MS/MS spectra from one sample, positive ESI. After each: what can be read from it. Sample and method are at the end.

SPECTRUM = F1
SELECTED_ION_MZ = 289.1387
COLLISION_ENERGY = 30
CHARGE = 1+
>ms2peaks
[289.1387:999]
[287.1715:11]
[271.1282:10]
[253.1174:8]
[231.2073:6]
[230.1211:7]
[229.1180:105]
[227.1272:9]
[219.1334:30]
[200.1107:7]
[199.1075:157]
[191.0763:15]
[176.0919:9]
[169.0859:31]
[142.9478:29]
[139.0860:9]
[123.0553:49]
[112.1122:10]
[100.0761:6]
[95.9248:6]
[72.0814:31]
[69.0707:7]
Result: Best formula C12H20N2O6 as [M+H]+; not identified further. It comes off at 16.9 min.
Peak assignments: m/z 69.0707 C5H9+; m/z 72.0814 C4H10N+; m/z 112.1122 C7H14N+; m/z 123.0553 C6H7N2O+; m/z 139.0860 C7H11N2O+; m/z 169.0859 C9H13O3+; m/z 176.0919 C7H14NO4+; m/z 199.1075 C9H15N2O3+; m/z 219.1334 C9H19N2O4+; m/z 229.1180 C10H17N2O4+; m/z 253.1174 C12H17N2O4+; m/z 271.1282 C12H19N2O5+; m/z 289.1387 C12H21N2O6+ (precursor)

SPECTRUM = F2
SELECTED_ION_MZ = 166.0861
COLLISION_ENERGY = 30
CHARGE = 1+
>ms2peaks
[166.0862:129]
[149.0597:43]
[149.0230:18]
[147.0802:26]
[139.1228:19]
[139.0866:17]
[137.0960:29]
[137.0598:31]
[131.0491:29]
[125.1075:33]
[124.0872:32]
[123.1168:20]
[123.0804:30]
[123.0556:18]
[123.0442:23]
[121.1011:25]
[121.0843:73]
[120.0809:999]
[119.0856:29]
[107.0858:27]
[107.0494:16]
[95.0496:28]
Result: [M+H]+ of C9H11NO2: Phenylalanine, NC(Cc1ccccc1)C(=O)O. It comes off at 16.9 min.
Peak assignments: m/z 120.0809 C8H10N+ phenylalanine immonium; m/z 149.0597 C9H9O2+; m/z 166.0862 C9H12NO2+ (precursor)
Structure candidates for C9H11NO2 [M+H]+, most likely first: Phenylalanine, NC(Cc1ccccc1)C(=O)O 0.90; something else 0.10

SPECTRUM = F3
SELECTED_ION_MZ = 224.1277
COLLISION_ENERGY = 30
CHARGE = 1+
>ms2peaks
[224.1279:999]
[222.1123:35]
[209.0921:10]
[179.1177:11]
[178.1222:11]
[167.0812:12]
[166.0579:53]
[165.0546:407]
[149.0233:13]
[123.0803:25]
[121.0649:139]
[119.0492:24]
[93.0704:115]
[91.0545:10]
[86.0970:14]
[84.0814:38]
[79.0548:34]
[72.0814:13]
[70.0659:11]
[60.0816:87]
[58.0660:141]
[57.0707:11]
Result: Ion formula C12H18NO3+; adduct and structure open. It comes off at 17.0 min.
Peak assignments: m/z 58.0660 C3H8N+; m/z 60.0816 C3H10N+; m/z 79.0548 C6H7+; m/z 84.0814 C5H10N+; m/z 93.0704 C7H9+; m/z 119.0492 C8H7O+; m/z 121.0649 C8H9O+; m/z 123.0803 C8H11O+; m/z 165.0546 C9H9O3+; m/z 224.1279 C12H18NO3+ (precursor)

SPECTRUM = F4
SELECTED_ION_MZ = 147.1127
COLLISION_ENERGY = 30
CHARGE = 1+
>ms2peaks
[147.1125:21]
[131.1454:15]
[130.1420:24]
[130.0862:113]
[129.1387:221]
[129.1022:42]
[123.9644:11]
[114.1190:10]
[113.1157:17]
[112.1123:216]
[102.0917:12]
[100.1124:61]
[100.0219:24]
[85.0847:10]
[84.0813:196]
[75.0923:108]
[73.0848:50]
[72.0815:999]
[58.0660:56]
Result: Ion formula C6H15N2O2+; adduct and structure open. It comes off at 17.0 min.
Peak assignments: m/z 58.0660 C3H8N+; m/z 72.0815 C4H10N+; m/z 75.0923 C3H11N2+; m/z 84.0813 C5H10N+; m/z 129.1022 C6H13N2O+; m/z 130.0862 C6H12NO2+; m/z 147.1125 C6H15N2O2+ (precursor)

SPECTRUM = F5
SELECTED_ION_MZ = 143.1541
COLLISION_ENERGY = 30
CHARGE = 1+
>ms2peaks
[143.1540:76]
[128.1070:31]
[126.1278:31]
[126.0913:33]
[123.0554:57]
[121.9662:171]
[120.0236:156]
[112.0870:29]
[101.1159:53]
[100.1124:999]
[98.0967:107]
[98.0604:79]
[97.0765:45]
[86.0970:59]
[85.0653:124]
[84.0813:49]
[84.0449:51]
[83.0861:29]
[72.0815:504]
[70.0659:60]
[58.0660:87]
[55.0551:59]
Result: Ion formula C8H19N2+; adduct and structure open. It comes off at 16.9 min.
Peak assignments: m/z 55.0551 C4H7+; m/z 58.0660 C3H8N+; m/z 70.0659 C4H8N+; m/z 72.0815 C4H10N+; m/z 84.0813 C5H10N+; m/z 86.0970 C5H12N+; m/z 98.0967 C6H12N+; m/z 100.1124 C6H14N+; m/z 143.1540 C8H19N2+ (precursor)

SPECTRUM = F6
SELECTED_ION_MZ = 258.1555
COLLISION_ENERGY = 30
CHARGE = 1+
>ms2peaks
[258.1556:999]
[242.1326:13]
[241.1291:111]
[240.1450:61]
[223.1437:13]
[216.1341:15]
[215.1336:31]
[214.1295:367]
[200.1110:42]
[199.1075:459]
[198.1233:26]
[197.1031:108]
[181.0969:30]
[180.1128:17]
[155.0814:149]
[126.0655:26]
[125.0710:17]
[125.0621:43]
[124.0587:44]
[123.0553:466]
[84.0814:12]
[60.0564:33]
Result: Ion C10H20N5O3+, likely [M+H]+ of C10H19N5O3; structure open. It comes off at 16.9 min.
Peak assignments: m/z 123.0553 C6H7N2O+; m/z 126.0655 C5H8N3O+; m/z 155.0814 C7H11N2O2+; m/z 181.0969 C9H13N2O2+; m/z 197.1031 C8H13N4O2+; m/z 198.1233 C9H16N3O2+; m/z 199.1075 C9H15N2O3+; m/z 214.1295 C8H16N5O2+; m/z 240.1450 C10H18N5O2+; m/z 241.1291 C10H17N4O3+; m/z 258.1556 C10H20N5O3+ (precursor)
Structure candidates for C10H19N5O3 [M+H]+, most likely first: CC(O)C1NC(=O)C(CCCNC(=N)N)NC1=O (in silico) 0.14; something else 0.86

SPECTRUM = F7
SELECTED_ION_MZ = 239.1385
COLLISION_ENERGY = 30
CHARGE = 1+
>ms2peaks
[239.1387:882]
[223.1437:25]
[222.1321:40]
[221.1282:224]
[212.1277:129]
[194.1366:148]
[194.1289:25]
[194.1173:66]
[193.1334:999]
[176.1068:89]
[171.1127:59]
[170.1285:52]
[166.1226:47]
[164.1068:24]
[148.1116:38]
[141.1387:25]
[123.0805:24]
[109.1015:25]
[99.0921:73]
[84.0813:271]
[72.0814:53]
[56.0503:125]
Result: Ion formula C12H19N2O3+; adduct and structure open. It comes off at 16.9 min.
Peak assignments: m/z 56.0503 C3H6N+; m/z 72.0814 C4H10N+; m/z 84.0813 C5H10N+; m/z 99.0921 C5H11N2+; m/z 166.1226 C10H16NO+; m/z 171.1127 C8H15N2O2+; m/z 176.1068 C11H14NO+; m/z 193.1334 C11H17N2O+; m/z 194.1173 C11H16NO2+; m/z 212.1277 C11H18NO3+; m/z 221.1282 C12H17N2O2+; m/z 239.1387 C12H19N2O3+ (precursor)

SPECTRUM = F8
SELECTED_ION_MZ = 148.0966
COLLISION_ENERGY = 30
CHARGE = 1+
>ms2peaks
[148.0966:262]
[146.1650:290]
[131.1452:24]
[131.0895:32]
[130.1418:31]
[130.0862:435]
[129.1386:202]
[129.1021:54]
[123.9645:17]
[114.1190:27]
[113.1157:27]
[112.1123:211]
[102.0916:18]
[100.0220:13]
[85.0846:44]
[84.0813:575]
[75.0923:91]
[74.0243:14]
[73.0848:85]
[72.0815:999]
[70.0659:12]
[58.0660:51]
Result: Ion formula C6H14NO3+; adduct and structure open. It comes off at 16.8 min.
Peak assignments: m/z 58.0660 C3H8N+; m/z 72.0815 C4H10N+; m/z 84.0813 C5H10N+; m/z 130.0862 C6H12NO2+; m/z 148.0966 C6H14NO3+ (precursor)

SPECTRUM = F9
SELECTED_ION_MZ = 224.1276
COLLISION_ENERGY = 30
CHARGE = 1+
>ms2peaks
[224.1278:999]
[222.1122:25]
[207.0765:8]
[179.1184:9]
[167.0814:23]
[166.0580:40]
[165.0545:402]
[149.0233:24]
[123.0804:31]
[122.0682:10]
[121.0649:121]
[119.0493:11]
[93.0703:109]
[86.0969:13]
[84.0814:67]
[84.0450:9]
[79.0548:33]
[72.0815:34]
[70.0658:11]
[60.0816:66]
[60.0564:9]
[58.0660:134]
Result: Ion formula C12H18NO3+; adduct and structure open. It comes off at 16.8 min.
Peak assignments: m/z 58.0660 C3H8N+; m/z 60.0816 C3H10N+; m/z 72.0815 C4H10N+; m/z 79.0548 C6H7+; m/z 84.0814 C5H10N+; m/z 93.0703 C7H9+; m/z 121.0649 C8H9O+; m/z 123.0804 C8H11O+; m/z 165.0545 C9H9O3+; m/z 224.1278 C12H18NO3+ (precursor)

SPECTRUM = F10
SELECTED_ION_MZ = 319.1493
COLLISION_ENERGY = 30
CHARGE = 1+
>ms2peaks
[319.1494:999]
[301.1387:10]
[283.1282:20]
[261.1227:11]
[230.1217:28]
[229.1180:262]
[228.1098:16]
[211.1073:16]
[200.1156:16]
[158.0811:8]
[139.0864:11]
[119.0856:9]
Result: Best ion formula, uncertain: C13H23N2O7+. It comes off at 16.9 min.
Peak assignments: m/z 139.0864 C7H11N2O+; m/z 211.1073 C10H15N2O3+; m/z 229.1180 C10H17N2O4+; m/z 283.1282 C13H19N2O5+; m/z 319.1494 C13H23N2O7+ (precursor)
Structure candidates for C13H22N2O7 [M+H]+, most likely first: COC1=C(NCC(O)O)CC(O)(CO)CC1=NC(C)C(=O)O (in silico) 0.07; COC1=C(NC(O)C(C)O)CC(O)(CO)CC1=NCC(=O)O 0.04; something else 0.89

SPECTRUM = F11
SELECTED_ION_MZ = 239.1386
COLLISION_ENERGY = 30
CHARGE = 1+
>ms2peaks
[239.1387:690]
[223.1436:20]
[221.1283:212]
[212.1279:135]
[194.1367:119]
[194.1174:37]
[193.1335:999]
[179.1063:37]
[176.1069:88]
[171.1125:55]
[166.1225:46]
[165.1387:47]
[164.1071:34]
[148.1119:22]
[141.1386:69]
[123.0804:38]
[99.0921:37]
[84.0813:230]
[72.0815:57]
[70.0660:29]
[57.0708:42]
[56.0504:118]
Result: Ion formula C12H19N2O3+; adduct and structure open. It comes off at 17.1 min.
Peak assignments: m/z 56.0504 C3H6N+; m/z 57.0708 C4H9+; m/z 72.0815 C4H10N+; m/z 84.0813 C5H10N+; m/z 141.1386 C8H17N2+; m/z 165.1387 C10H17N2+; m/z 166.1225 C10H16NO+; m/z 171.1125 C8H15N2O2+; m/z 176.1069 C11H14NO+; m/z 193.1335 C11H17N2O+; m/z 212.1279 C11H18NO3+; m/z 221.1283 C12H17N2O2+; m/z 239.1387 C12H19N2O3+ (precursor)

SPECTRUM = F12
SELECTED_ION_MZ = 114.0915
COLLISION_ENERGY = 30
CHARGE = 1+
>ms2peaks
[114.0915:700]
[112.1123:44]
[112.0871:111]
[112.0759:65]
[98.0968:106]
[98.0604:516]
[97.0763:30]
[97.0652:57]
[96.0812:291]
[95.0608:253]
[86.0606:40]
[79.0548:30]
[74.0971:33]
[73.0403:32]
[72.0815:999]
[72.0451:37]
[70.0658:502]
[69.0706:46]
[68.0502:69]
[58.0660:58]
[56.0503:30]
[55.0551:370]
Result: Ion formula C6H12NO+; adduct and structure open. It comes off at 16.9 min.
Peak assignments: m/z 55.0551 C4H7+; m/z 58.0660 C3H8N+; m/z 68.0502 C4H6N+; m/z 69.0706 C5H9+; m/z 70.0658 C4H8N+; m/z 72.0815 C4H10N+; m/z 86.0606 C4H8NO+; m/z 96.0812 C6H10N+; m/z 98.0604 C5H8NO+; m/z 114.0915 C6H12NO+ (precursor)

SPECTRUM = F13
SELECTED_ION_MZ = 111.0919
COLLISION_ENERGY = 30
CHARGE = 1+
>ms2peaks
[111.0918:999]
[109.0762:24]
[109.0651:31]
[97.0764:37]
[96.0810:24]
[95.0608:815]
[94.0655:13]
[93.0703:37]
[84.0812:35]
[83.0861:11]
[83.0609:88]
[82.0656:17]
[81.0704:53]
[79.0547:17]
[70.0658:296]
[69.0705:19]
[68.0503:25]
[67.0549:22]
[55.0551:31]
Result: Ion formula C6H11N2+; adduct and structure open. It comes off at 16.9 min.
Peak assignments: m/z 70.0658 C4H8N+; m/z 83.0609 C4H7N2+; m/z 84.0812 C5H10N+; m/z 95.0608 C5H7N2+; m/z 97.0764 C5H9N2+; m/z 111.0918 C6H11N2+ (precursor)

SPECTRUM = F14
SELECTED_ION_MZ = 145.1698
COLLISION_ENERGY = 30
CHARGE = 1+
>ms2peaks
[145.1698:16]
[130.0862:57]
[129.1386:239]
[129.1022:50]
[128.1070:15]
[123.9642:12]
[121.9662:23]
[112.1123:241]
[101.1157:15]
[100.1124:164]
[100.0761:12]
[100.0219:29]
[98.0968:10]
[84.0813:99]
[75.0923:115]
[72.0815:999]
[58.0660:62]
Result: Ion formula C8H21N2+; adduct and structure open. Likely class: Organonitrogen compounds. It comes off at 16.9 min.
Peak assignments: m/z 58.0660 C3H8N+; m/z 72.0815 C4H10N+; m/z 75.0923 C3H11N2+; m/z 100.1124 C6H14N+; m/z 129.1386 C7H17N2+; m/z 145.1698 C8H21N2+ (precursor)

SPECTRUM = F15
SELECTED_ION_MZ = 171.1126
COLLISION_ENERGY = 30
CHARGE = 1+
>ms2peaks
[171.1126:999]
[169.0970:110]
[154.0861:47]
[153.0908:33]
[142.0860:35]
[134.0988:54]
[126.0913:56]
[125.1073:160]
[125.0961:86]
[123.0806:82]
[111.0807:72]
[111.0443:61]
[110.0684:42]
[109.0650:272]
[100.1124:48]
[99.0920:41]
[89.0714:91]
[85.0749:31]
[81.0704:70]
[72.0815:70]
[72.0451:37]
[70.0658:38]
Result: Ion formula C8H15N2O2+; adduct and structure open. It comes off at 16.9 min.
Peak assignments: m/z 70.0658 C4H8N+; m/z 72.0451 C3H6NO+; m/z 72.0815 C4H10N+; m/z 81.0704 C6H9+; m/z 89.0714 C3H9N2O+; m/z 99.0920 C5H11N2+; m/z 100.1124 C6H14N+; m/z 109.0650 C7H9O+; m/z 111.0443 C6H7O2+; m/z 111.0807 C7H11O+; m/z 125.1073 C7H13N2+; m/z 126.0913 C7H12NO+; m/z 142.0860 C7H12NO2+; m/z 154.0861 C8H12NO2+; m/z 171.1126 C8H15N2O2+ (precursor)

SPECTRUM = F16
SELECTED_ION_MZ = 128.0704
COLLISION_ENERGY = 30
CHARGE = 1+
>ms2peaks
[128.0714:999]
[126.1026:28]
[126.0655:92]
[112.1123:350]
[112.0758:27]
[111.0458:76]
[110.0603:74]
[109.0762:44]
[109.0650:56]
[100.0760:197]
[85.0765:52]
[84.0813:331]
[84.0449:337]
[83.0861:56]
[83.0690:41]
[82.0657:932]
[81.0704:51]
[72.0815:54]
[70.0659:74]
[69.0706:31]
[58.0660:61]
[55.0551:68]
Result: Ion formula C6H10NO2+; adduct and structure open. It comes off at 16.9 min.
Peak assignments: m/z 55.0551 C4H7+; m/z 58.0660 C3H8N+; m/z 70.0659 C4H8N+; m/z 72.0815 C4H10N+; m/z 82.0657 C5H8N+; m/z 84.0449 C4H6NO+; m/z 84.0813 C5H10N+; m/z 100.0760 C5H10NO+; m/z 110.0603 C6H8NO+; m/z 128.0714 C6H10NO2+ (precursor)

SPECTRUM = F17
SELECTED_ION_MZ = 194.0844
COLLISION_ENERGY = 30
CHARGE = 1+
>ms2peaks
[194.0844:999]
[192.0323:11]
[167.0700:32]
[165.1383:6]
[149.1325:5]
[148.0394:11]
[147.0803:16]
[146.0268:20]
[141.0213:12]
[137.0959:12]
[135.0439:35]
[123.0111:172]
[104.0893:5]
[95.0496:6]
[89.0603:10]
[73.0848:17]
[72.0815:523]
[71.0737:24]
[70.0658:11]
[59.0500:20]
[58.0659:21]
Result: Best ion formula, uncertain: C7H16NO3S+. It comes off at 16.9 min.
Peak assignments: m/z 72.0815 C4H10N+; m/z 123.0111 C3H7O3S+; m/z 194.0844 C7H16NO3S+ (precursor)

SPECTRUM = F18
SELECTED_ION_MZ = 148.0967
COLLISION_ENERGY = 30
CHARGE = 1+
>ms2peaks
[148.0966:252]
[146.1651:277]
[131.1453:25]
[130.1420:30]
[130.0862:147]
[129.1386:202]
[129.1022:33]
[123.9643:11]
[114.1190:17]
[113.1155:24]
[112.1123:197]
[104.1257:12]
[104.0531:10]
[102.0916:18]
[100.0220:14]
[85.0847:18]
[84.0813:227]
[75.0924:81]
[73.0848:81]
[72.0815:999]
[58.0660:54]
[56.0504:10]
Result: Ion formula C6H14NO3+; adduct and structure open. Likely class: Carboxylic acids and derivatives. It comes off at 17.0 min.
Peak assignments: m/z 58.0660 C3H8N+; m/z 72.0815 C4H10N+; m/z 84.0813 C5H10N+; m/z 130.0862 C6H12NO2+; m/z 148.0966 C6H14NO3+ (precursor)

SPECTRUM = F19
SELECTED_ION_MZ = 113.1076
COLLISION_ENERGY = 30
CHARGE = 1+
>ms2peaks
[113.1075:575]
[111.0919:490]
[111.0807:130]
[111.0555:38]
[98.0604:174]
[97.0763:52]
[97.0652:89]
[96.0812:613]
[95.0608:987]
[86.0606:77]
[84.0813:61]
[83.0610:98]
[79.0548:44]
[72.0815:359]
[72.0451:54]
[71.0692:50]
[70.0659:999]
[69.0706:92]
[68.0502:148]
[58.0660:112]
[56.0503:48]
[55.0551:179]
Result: Ion formula C6H13N2+; adduct and structure open. It comes off at 16.9 min.
Peak assignments: m/z 55.0551 C4H7+; m/z 56.0503 C3H6N+; m/z 58.0660 C3H8N+; m/z 68.0502 C4H6N+; m/z 69.0706 C5H9+; m/z 70.0659 C4H8N+; m/z 72.0815 C4H10N+; m/z 83.0610 C4H7N2+; m/z 84.0813 C5H10N+; m/z 96.0812 C6H10N+; m/z 97.0763 C5H9N2+; m/z 113.1075 C6H13N2+ (precursor)

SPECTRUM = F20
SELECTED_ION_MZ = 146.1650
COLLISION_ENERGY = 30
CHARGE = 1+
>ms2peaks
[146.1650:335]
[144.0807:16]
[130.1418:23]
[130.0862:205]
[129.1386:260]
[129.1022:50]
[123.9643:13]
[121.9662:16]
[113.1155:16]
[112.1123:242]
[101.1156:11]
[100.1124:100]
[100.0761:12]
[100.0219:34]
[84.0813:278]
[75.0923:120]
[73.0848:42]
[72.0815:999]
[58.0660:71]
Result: Putatively spermidine (C7H19N3, [M+H]+): C(CCN)NCCCCN. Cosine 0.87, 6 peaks. It comes off at 16.9 min.
Peak assignments: m/z 58.0660 C3H8N+; m/z 72.0815 C4H10N+ from *CCCCN; m/z 75.0923 C3H11N2+; m/z 129.1386 C7H17N2+; m/z 146.1650 C7H20N3+ (precursor)

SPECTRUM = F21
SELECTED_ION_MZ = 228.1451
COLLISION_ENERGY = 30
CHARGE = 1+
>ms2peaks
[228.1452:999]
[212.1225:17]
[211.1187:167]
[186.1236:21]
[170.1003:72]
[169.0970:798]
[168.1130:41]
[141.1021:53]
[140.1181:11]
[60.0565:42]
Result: Ion C9H18N5O2+, likely [M+H]+ of C9H17N5O2; structure open. It comes off at 16.9 min.
Peak assignments: m/z 141.1021 C7H13N2O+; m/z 168.1130 C8H14N3O+; m/z 169.0970 C8H13N2O2+; m/z 211.1187 C9H15N4O2+; m/z 228.1452 C9H18N5O2+ (precursor)
Structure candidates for C9H17N5O2 [M+H]+, most likely first: CC1NC(=O)C(CCCNC(=N)N)NC1=O (in silico) 0.15; CCN1C(=O)NC(=O)C1CCCN=C(N)N 0.03; something else 0.82

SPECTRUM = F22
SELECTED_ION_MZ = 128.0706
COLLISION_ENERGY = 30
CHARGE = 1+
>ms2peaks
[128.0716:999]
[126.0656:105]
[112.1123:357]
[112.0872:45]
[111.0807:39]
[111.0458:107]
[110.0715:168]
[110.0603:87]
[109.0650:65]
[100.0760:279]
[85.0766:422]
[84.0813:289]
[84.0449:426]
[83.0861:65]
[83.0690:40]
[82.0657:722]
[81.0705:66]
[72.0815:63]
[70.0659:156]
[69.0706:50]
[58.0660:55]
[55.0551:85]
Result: Ion formula C6H10NO2+; adduct and structure open. It comes off at 17.1 min.
Peak assignments: m/z 55.0551 C4H7+; m/z 58.0660 C3H8N+; m/z 69.0706 C5H9+; m/z 70.0659 C4H8N+; m/z 72.0815 C4H10N+; m/z 82.0657 C5H8N+; m/z 84.0449 C4H6NO+; m/z 84.0813 C5H10N+; m/z 100.0760 C5H10NO+; m/z 110.0603 C6H8NO+; m/z 128.0716 C6H10NO2+ (precursor)

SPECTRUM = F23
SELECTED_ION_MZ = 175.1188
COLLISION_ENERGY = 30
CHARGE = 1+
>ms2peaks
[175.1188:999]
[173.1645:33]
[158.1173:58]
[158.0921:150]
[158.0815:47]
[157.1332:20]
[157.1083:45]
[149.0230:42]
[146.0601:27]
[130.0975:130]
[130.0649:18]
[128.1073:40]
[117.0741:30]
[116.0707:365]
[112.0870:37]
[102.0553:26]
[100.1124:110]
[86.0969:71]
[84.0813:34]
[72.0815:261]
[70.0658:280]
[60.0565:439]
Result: Level 3: C6H14N4O2 | [M+H]+ | Arginine or isomer | N=C(N)NCCCC(N)C(=O)O. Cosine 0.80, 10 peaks. It comes off at 16.8 min.
Peak assignments: m/z 70.0658 C4H8N+; m/z 72.0815 C4H10N+; m/z 112.0870 C5H10N3+; m/z 116.0707 C5H10NO2+; m/z 130.0975 C5H12N3O+; m/z 157.1083 C6H13N4O+; m/z 158.0921 C6H12N3O2+; m/z 175.1188 C6H15N4O2+ (precursor)

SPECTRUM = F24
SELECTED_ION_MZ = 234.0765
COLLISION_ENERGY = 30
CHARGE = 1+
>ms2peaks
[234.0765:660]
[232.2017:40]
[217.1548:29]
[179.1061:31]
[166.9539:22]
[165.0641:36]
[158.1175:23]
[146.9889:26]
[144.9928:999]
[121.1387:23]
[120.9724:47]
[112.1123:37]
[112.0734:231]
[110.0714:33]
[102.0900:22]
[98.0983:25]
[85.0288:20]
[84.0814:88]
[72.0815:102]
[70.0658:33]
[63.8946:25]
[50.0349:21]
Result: Ion C7H17NNaO4S+, likely [M+Na]+ of C7H17NO4S; structure open. Likely class: Organic sulfonic acids and derivatives. It comes off at 16.9 min.
Peak assignments: m/z 72.0815 C4H10N+; m/z 84.0814 C5H10N+; m/z 112.0734 C4H11NNaO+; m/z 144.9928 C3H6NaO3S+; m/z 234.0765 C7H17NNaO4S+ (precursor)
Structure candidates for C7H17NO4S [M+Na]+, most likely first: C[N+](C)(CCO)CCCS(=O)(=O)[O-] 0.40; CCN(CCO)CCCS(=O)(=O)O (in silico) 0.04; something else 0.56

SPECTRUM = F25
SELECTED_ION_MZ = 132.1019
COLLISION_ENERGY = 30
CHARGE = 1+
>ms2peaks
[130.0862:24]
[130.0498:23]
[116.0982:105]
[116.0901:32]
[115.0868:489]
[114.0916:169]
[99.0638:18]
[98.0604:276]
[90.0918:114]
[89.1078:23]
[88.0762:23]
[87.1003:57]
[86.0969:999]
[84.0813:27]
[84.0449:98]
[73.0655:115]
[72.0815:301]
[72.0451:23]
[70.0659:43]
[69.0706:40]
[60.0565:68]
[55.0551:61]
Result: Ion C6H14NO2+, likely [M+H]+ of C6H13NO2; structure open. It comes off at 16.9 min.
Peak assignments: m/z 55.0551 C4H7+; m/z 70.0659 C4H8N+; m/z 72.0815 C4H10N+; m/z 73.0655 C4H9O+; m/z 84.0449 C4H6NO+; m/z 86.0969 C5H12N+; m/z 90.0918 C4H12NO+; m/z 98.0604 C5H8NO+; m/z 114.0916 C6H12NO+
Structure candidates for C6H13NO2 [M+H]+, most likely first: Leucine, CC(C)CC(N)C(=O)O 0.15; Isoleucine, CCC(C)C(N)C(=O)O 0.05; something else 0.80

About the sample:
Sample origin: Mus musculus gut microbiota
Instrument: Thermo Q Exactive Orbitrap
Treatment: 13C-cellulose
Method: HILIC positive mode
Dose: 4 g/L
Time: 24 h
Material: culture medium of fecal microbiota
Sample metadata: chromatography: HILIC; SeQuant ZIC-HILIC (150 x 2.1mm, 5um)
Dataset: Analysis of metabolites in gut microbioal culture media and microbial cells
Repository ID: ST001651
